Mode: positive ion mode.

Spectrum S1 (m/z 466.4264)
m/z 50.0404 : 29, 57.0705 : 29 (C4H9+), 62.0606 : 141 (C2H8NO+), 78.0434 : 29, 84.0810 : 31 (C5H10N+), 85.0651 : 37 (C5H9O+), 102.0915 : 175 (C5H12NO+), 110.9202 : 37, 124.1194 : 27, 184.0742 : 51, 294.3145 : 115, 306.9067 : 30, 309.2792 : 414 (C20H37O2+), 326.3056 : 38 (C20H40NO2+), 330.0249 : 33, 366.3371 : 591 (C23H44NO2+), 367.3410 : 35, 425.5093 : 36, 466.4260 : 999 (precursor)
ID: Likely formula C29H55NO3 ([M+H]+, ion C29H56NO3+). Likely class: Fatty Acyls. Confidence 0.92. RT 7.2 min.
Chance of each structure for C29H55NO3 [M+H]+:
- CCCCCCCCC=CCCCCCCCC(=O)OCCN1C(C)(C)CC(O)CC1(C)C (in silico): 0.17
- other: 0.83

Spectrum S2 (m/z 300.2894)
m/z 57.0705 : 66 (C4H9+), 62.0606 : 999 (C2H8NO+), 71.0859 : 72 (C5H11+), 95.0857 : 42 (C7H11+), 283.2628 : 120 (C18H35O2+), 300.2897 : 151 (precursor)
ID: [M+H]+ of Palmitoylethanolamide (C18H37NO2); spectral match. CCCCCCCCCCCCCCCC(=O)NCCO The spectrum does not place double bonds or branches. (Organic acids and derivatives / Carboximidic acids and derivatives). RT 7.3 min.

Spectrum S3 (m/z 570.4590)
m/z 89.0599 : 999 (C4H9O2+), 133.0862 : 616 (C6H13O3+), 177.1126 : 208 (C8H17O4+), 371.2279 : 207 (C16H35O9+)
ID: Likely formula C29H60O9 ([M+NH4]+, ion C29H64NO9+). Likely class: Organooxygen compounds. Confidence 0.96. RT 7.4 min.
Chance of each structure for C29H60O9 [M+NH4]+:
- CCCCCCCCCCCC(C)OCCOCCOCCOCCOCCOCCOCCOCCO: 0.26
- CCCCCCCCCCCCCOCCOCCOCCOCCOCCOCCOCCOCCO: 0.14
- CCCCCCCCCCC(CC)OCCOCCOCCOCCOCCOCCOCCOCCO (in silico): 0.04
- CCCCCCC(CCCCCC)OCCOCCOCCOCCOCCOCCOCCOCCO (in silico): 0.03
- other: 0.53

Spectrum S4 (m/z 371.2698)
m/z 61.0401 : 438, 67.0547 : 290 (C5H7+), 79.0545 : 256 (C6H7+), 81.0702 : 423 (C6H9+), 93.0700 : 441 (C7H9+), 95.0857 : 332 (C7H11+), 105.0701 : 273 (C8H9+), 107.0857 : 337 (C8H11+), 109.1015 : 293 (C8H13+), 119.0857 : 341 (C9H11+), 121.1013 : 309 (C9H13+), 131.0858 : 405 (C10H11+), 133.1014 : 425 (C10H13+), 135.1171 : 267 (C10H15+), 145.1015 : 373 (C11H13+), 147.1169 : 287 (C11H15+), 159.1172 : 357 (C12H15+), 161.1330 : 249 (C12H17+), 173.1329 : 368 (C13H17+), 293.2266 : 340 (C22H29+), 311.2371 : 486 (C22H31O+), 354.2433 : 999 (C23H32NO2+)
ID: Ion formula probably C23H35N2O2+. Confidence 0.70. RT 7.4 min.
Chance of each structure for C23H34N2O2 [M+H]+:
- CCC=CCC=CCC=CCC=CCC=CCC=CCCC(=O)NC(N)=O (in silico): 0.20
- other: 0.80

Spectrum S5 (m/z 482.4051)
m/z 89.0599 : 999, 90.0551 : 54, 133.0862 : 626, 177.1124 : 213, 195.1232 : 57 (C8H19O5+), 198.0878 : 98, 202.1079 : 242 (C9H16NO4+), 216.0979 : 131, 220.1190 : 64 (C9H18NO5+), 283.1750 : 447 (C12H27O7+)
ID: The ion is C25H56NO7+. Likely class: Organooxygen compounds. Confidence 1.00. RT 7.4 min.

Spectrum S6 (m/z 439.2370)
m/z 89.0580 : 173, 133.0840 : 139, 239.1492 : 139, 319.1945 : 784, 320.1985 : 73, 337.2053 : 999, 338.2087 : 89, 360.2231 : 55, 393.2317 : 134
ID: No confident match or formula. RT 7.4 min.

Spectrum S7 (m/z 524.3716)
m/z 60.0814 : 52 (C3H10N+), 86.0967 : 159 (C5H12N+), 104.1071 : 883 (C5H14NO+), 125.0000 : 79 (C2H6O4P+), 184.0737 : 999 (C5H15NO4P+), 506.3590 : 54, 524.3718 : 162 (precursor)
ID: Lipid: LPC 18:0 (C26H54NO7P, [M+H]+). The spectrum gives chain length, not branching or attachment site. RT 7.5 min.

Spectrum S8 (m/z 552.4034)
m/z 86.0966 : 130 (C5H12N+), 104.1071 : 333 (C5H14NO+), 125.0000 : 57 (C2H6O4P+), 184.0737 : 999 (C5H15NO4P+), 552.4036 : 54 (precursor)
ID: Level 3: LPC 20:0 | C28H58NO7P | [M+H]+. RT 7.5 min.

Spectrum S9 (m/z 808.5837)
m/z 57.0704 : 50 (C4H9+), 67.0547 : 61 (C5H7+), 71.0859 : 40 (C5H11+), 81.0702 : 80 (C6H9+), 86.0966 : 463 (C5H12N+), 95.0857 : 80 (C7H11+), 109.1014 : 40 (C8H13+), 125.0000 : 55, 146.9820 : 831 (C2H5NaO4P+), 184.0736 : 999, 625.5176 : 138, 749.5098 : 53 (C41H75NaO8P+)
ID: Ion formula probably C44H84NNaO8P+. Confidence 0.52. RT 7.5 min.

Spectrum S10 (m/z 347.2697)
m/z 61.0402 : 434, 67.0547 : 372 (C5H7+), 81.0702 : 521 (C6H9+), 91.0543 : 203 (C7H7+), 93.0700 : 362 (C7H9+), 95.0857 : 425 (C7H11+), 98.0603 : 190 (C5H8NO+), 105.0701 : 268 (C8H9+), 107.0857 : 310 (C8H11+), 119.0857 : 367 (C9H11+), 121.1014 : 444 (C9H13+), 131.0857 : 216 (C10H11+), 133.1012 : 331 (C10H13+), 135.1170 : 248 (C10H15+), 147.1166 : 196 (C11H15+), 171.1171 : 245 (C13H15+), 185.1331 : 193 (C14H17+), 189.1641 : 208 (C14H21+), 203.1797 : 228 (C15H23+), 269.2262 : 608 (C20H29+), 287.2368 : 604 (C20H31O+), 330.2428 : 999 (C21H32NO2+)
ID: Likely formula C21H34N2O2 ([M+H]+, ion C21H35N2O2+). Confidence 0.87. RT 7.5 min.
Chance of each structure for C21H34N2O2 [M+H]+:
- CCCCCC=CCC=CCC=CCC=CCCCC(=O)NC(N)=O (in silico): 0.19
- other: 0.81

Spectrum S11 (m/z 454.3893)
m/z 60.0813 : 112 (C3H10N+), 85.0286 : 999 (C4H5O2+), 454.3898 : 454 (precursor)
ID: Lipid: CAR 20:1 (C27H51NO4, [M+H]+). RT 7.5 min.

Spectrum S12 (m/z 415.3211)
m/z 81.0339 : 45 (C5H5O+), 81.0702 : 84 (C6H9+), 83.0858 : 44 (C6H11+), 86.0966 : 50, 95.0856 : 110 (C7H11+), 97.0650 : 852 (C6H9O+), 109.0650 : 999 (C7H9O+), 121.1013 : 84 (C9H13+), 177.1277 : 40 (C12H17O+), 184.0737 : 88, 191.1430 : 40 (C13H19O+), 253.1956 : 153 (C19H25+), 271.2058 : 473 (C19H27O+), 351.3072 : 147, 369.3164 : 398 (C26H41O+), 415.3210 : 799 (precursor)
ID: Likely formula C27H42O3 ([M+H]+, ion C27H43O3+). Likely class: Steroids and steroid derivatives. Confidence 0.97. RT 7.5 min.
Chance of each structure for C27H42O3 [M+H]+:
- CC(C)CCCC(C(=O)O)C1CCC2C3CCC4=CC(=O)CCC4(C)C3CCC12C (in silico): 0.16
- Delta4-dafachronate, CC(CCCC(C)C1CCC2C3CCC4=CC(=O)CCC4(C)C3CCC12C)C(=O)O: 0.10
- CC(CO)CCC1OC2CC3C4CCC5=CC(=O)CCC5(C)C4CCC3(C)C2C1C: 0.03
- CC(CO)CCCC(C)C1C(=O)CC2C3CCC4=CC(=O)CCC4(C)C3CCC21C: 0.03
- other: 0.68

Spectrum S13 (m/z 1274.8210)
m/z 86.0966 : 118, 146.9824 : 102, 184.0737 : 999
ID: Unknown. RT 7.5 min.

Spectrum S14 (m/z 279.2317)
m/z 67.0547 : 672 (C5H7+), 69.0703 : 88 (C5H9+), 79.0544 : 51 (C6H7+), 81.0702 : 999 (C6H9+), 83.0858 : 70 (C6H11+), 93.0699 : 55 (C7H9+), 95.0857 : 896 (C7H11+), 97.1015 : 60 (C7H13+), 107.0857 : 74 (C8H11+), 109.1014 : 662 (C8H13+), 121.1014 : 90 (C9H13+), 123.1170 : 485 (C9H15+), 133.1011 : 48 (C10H13+), 135.1168 : 66 (C10H15+), 137.1327 : 166 (C10H17+), 147.1168 : 49 (C11H15+), 149.0238 : 59, 149.1330 : 49 (C11H17+), 151.1482 : 50 (C11H19+), 173.1332 : 82, 204.0446 : 86, 279.2319 : 494 (precursor)
ID: The ion is C18H31O2+. Likely class: Fatty Acyls. Confidence 1.00. RT 7.5 min.

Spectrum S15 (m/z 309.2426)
m/z 55.0549 : 47 (C4H7+), 67.0547 : 174 (C5H7+), 69.0704 : 53 (C5H9+), 71.0860 : 440 (C5H11+), 79.0547 : 161 (C6H7+), 81.0702 : 224 (C6H9+), 91.0547 : 90 (C7H7+), 93.0701 : 320 (C7H9+), 95.0856 : 204 (C7H11+), 99.0807 : 426 (C6H11O+), 105.0706 : 94 (C8H9+), 107.0857 : 204 (C8H11+), 109.1013 : 103 (C8H13+), 119.0859 : 91 (C9H11+), 121.1016 : 246 (C9H13+), 133.1012 : 108 (C10H13+), 135.1171 : 366 (C10H15+), 149.1330 : 54 (C11H17+), 151.1125 : 169 (C10H15O+), 161.1328 : 132 (C12H17+), 179.1434 : 999 (C12H19O+), 277.2161 : 414 (C18H29O2+)
ID: The ion is C19H33O3+. Likely class: Fatty Acyls. Confidence 1.00. RT 7.5 min.

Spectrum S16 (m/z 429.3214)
m/z 55.0548 : 99 (C4H7+), 57.0704 : 971 (C4H9+), 67.0547 : 278 (C5H7+), 69.0339 : 886 (C4H5O+), 69.0703 : 258 (C5H9+), 71.0859 : 999 (C5H11+), 81.0702 : 623 (C6H9+), 83.0858 : 457 (C6H11+), 85.0287 : 388 (C4H5O2+), 85.1014 : 716 (C6H13+), 95.0857 : 980 (C7H11+), 97.0286 : 214 (C5H5O2+), 97.1014 : 598 (C7H13+), 99.0442 : 134 (C5H7O2+), 109.0286 : 124 (C6H5O2+), 109.1014 : 540 (C8H13+), 111.1170 : 262 (C8H15+), 123.1170 : 342 (C9H15+), 127.0392 : 879 (C6H7O3+), 137.1327 : 170 (C10H17+), 145.0499 : 192 (C6H9O4+), 267.2684 : 535 (C18H35O+)
ID: The ion is C24H45O6+. Confidence 0.99. RT 7.5 min.

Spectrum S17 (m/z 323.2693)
m/z 55.0548 : 55 (C4H7+), 61.0402 : 999, 67.0547 : 101 (C5H7+), 69.0703 : 142 (C5H9+), 81.0702 : 201 (C6H9+), 83.0858 : 121 (C6H11+), 93.0701 : 57 (C7H9+), 95.0857 : 214 (C7H11+), 97.1013 : 97 (C7H13+), 109.1014 : 145 (C8H13+), 121.1014 : 74 (C9H13+), 123.1170 : 91 (C9H15+), 133.1014 : 61 (C10H13+), 135.1170 : 54 (C10H15+), 147.1170 : 56 (C11H15+), 149.1328 : 54 (C11H17+), 161.1328 : 55 (C12H17+), 245.2266 : 177 (C18H29+), 262.2531 : 48 (C18H32N+), 263.2371 : 165 (C18H31O+), 280.2636 : 111 (C18H34NO+), 323.2699 : 55 (precursor)
ID: Precursor ion composition C19H35N2O2+; no structure assigned. RT 7.5 min.

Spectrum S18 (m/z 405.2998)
m/z 67.0547 : 365 (C5H7+), 81.0701 : 553 (C6H9+), 91.0545 : 288 (C7H7+), 93.0703 : 401 (C7H9+), 95.0857 : 417 (C7H11+), 105.0700 : 341 (C8H9+), 107.0855 : 320 (C8H11+), 119.0858 : 320 (C9H11+), 121.0651 : 301 (C8H9O+), 121.1014 : 421 (C9H13+), 131.0857 : 391 (C10H11+), 133.1014 : 360 (C10H13+), 135.1172 : 353 (C10H15+), 145.1015 : 374 (C11H13+), 147.1171 : 294 (C11H15+), 149.0603 : 347 (C9H9O2+), 159.1175 : 391 (C12H15+), 161.1329 : 344 (C12H17+), 175.1484 : 407 (C13H19+), 187.1485 : 370 (C14H19+), 313.2519 : 894 (C22H33O+), 405.3010 : 999 (precursor)
ID: The ion is C25H41O4+. Likely class: Glycerolipids. Confidence 1.00. RT 7.5 min.

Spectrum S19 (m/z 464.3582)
m/z 57.0705 : 452 (C4H9+), 67.0547 : 142 (C5H7+), 69.0339 : 377 (C4H5O+), 71.0859 : 518 (C5H11+), 81.0338 : 524 (C5H5O+), 81.0701 : 289 (C6H9+), 83.0858 : 246 (C6H11+), 85.0286 : 452 (C4H5O2+), 85.1015 : 383 (C6H13+), 95.0857 : 491 (C7H11+), 97.0285 : 664 (C5H5O2+), 97.1014 : 357 (C7H13+), 99.0443 : 206 (C5H7O2+), 109.0287 : 614 (C6H5O2+), 109.1014 : 296 (C8H13+), 111.1171 : 134 (C8H15+), 123.1170 : 192 (C9H15+), 127.0391 : 999 (C6H7O3+), 145.0499 : 272 (C6H9O4+), 267.2686 : 483 (C18H35O+), 411.3118 : 817 (C24H43O5+), 429.3226 : 301 (C24H45O6+)
ID: Likely formula C24H46O7 ([M+NH4]+, ion C24H50NO7+). Confidence 0.99. RT 7.6 min.
Chance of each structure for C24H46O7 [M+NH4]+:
- CCCCCCCCCCCCCCCCCC(=O)OCC1OC(O)C(O)C(O)C1O: 0.19
- CCCCCCCCCCCCCCCCCC(=O)OC1C(O)C(O)C(O)C(O)C1O: 0.06
- CCCCCCCCCCCCCCCC(=O)OCC1OC(OCC)C(O)C(O)C1O: 0.05
- other: 0.70

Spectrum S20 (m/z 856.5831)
m/z 57.0704 : 85 (C4H9+), 67.0547 : 66 (C5H7+), 71.0733 : 55, 71.0859 : 62 (C5H11+), 79.0545 : 51 (C6H7+), 81.0702 : 69 (C6H9+), 85.1014 : 51 (C6H13+), 86.0967 : 677 (C5H12N+), 91.0544 : 67 (C7H7+), 93.0701 : 50 (C7H9+), 95.0857 : 76 (C7H11+), 105.0700 : 46 (C8H9+), 109.1014 : 41 (C8H13+), 146.9820 : 999 (C2H5NaO4P+), 184.0737 : 118, 673.5179 : 252, 674.5223 : 56, 797.5116 : 73 (C45H75NaO8P+)
ID: Likely formula C48H84NO8P ([M+Na]+, ion C48H84NNaO8P+). Likely class: Glycerophospholipids. Confidence 0.90. RT 7.6 min.

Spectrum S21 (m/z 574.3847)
m/z 86.0966 : 152 (C5H12N+), 104.1071 : 999 (C5H14NO+), 146.9820 : 158 (C2H5NaO4P+), 369.3368 : 56 (C23H45O3+), 515.3115 : 376 (C25H49NaO7P+), 516.3135 : 42, 574.3854 : 111 (precursor)
ID: Likely formula C28H58NO7P ([M+Na]+, ion C28H58NNaO7P+). Likely class: Glycerophospholipids. Confidence 1.00. RT 7.6 min.

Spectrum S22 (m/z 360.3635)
m/z 58.0657 : 168 (C3H8N+), 91.0544 : 463 (C7H7+), 163.0752 : 33, 268.3000 : 216 (C18H38N+), 275.1964 : 23, 312.1747 : 21, 337.2061 : 47, 360.3634 : 999 (precursor)
ID: Cetalkonium, CCCCCCCCCCCCCCCC[N+](C)(C)Cc1ccccc1 or a close isomer (C25H46N, [M]+). Likely class: Benzene and substituted derivatives. Confidence 0.96. RT 7.6 min.
Chance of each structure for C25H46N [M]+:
- Cetalkonium, CCCCCCCCCCCCCCCC[N+](C)(C)Cc1ccccc1: 0.96
- other: 0.04

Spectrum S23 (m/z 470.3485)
m/z 57.0705 : 75 (C4H9+), 71.0861 : 68 (C5H11+), 84.0446 : 999 (C4H6NO+), 85.0285 : 103 (C4H5O2+), 85.1014 : 41 (C6H13+), 95.0856 : 71 (C7H11+), 97.0286 : 69 (C5H5O2+), 103.0391 : 154 (C4H7O3+), 126.0552 : 339 (C6H8NO2+), 156.0659 : 70 (C7H10NO3+), 168.0662 : 83 (C8H10NO3+), 186.0768 : 230 (C8H12NO4+), 204.0872 : 106 (C8H14NO5+)
ID: The ion is C26H48NO6+. Confidence 0.94. RT 7.7 min.

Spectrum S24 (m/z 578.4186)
m/z 60.0813 : 57 (C3H10N+), 86.0967 : 191 (C5H12N+), 104.1072 : 820 (C5H14NO+), 125.0001 : 70 (C2H6O4P+), 184.0737 : 999 (C5H15NO4P+), 560.4094 : 52 (C30H59NO6P+), 578.4194 : 130 (precursor)
ID: Fragments are those of a lysophosphatidylcholine. Mass fits LPC 22:1, C30H60NO7P, as [M+H]+. RT 7.7 min.

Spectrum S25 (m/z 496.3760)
m/z 57.0341 : 125 (C3H5O+), 57.0705 : 260 (C4H9+), 62.0606 : 999 (C2H8NO+), 71.0859 : 250 (C5H11+), 75.0444 : 631 (C3H7O2+), 83.0859 : 56 (C6H11+), 85.1014 : 188 (C6H13+), 97.1017 : 69 (C7H13+), 98.9843 : 280 (H4O4P+), 104.1071 : 222 (C5H14NO+), 112.0506 : 97, 124.0162 : 50 (C2H7NO3P+), 142.0269 : 83 (C2H9NO4P+), 155.0104 : 158 (C3H8O5P+), 173.0213 : 96 (C3H10O6P+), 184.0738 : 329 (C5H15NO4P+), 230.1140 : 58, 323.3504 : 126, 355.3576 : 89 (C23H47O2+), 453.3339 : 214 (C23H50O6P+), 490.3907 : 46
ID: The ion is C25H55NO6P+. Likely class: Glycerophospholipids. Confidence 1.00. RT 7.7 min.
